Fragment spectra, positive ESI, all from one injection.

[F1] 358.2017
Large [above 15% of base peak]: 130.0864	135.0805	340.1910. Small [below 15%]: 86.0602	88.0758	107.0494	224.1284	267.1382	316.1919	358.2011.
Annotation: Ion formula C21H28NO4+; adduct and structure open. Likely class: Benzene and substituted derivatives. Confidence 1.00. Elutes at 7.8 min.

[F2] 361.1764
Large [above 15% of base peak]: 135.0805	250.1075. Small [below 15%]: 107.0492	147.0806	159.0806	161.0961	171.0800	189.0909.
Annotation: Ion formula C19H25N2O5+; adduct and structure open. Confidence 0.90. Elutes at 7.7 min.

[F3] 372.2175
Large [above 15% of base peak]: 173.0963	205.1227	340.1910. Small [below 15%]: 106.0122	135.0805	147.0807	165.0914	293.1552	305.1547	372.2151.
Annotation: Ion formula C22H30NO4+; adduct and structure open. Likely class: Benzene and substituted derivatives. Confidence 0.99. Elutes at 8.0 min.

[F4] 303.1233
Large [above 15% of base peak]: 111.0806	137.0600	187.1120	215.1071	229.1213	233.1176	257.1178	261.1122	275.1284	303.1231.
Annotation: Ion formula C17H19O5+; adduct and structure open. Confidence 1.00. Elutes at 7.6 min.

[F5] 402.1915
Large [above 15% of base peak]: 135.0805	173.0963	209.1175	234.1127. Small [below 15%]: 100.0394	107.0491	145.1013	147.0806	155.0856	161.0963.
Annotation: Ion formula C22H28NO6+; adduct and structure open. Likely class: Benzene and substituted derivatives. Confidence 0.98. Elutes at 7.4 min.

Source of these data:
MS platform: Q Exactive
Run type: blank
Project: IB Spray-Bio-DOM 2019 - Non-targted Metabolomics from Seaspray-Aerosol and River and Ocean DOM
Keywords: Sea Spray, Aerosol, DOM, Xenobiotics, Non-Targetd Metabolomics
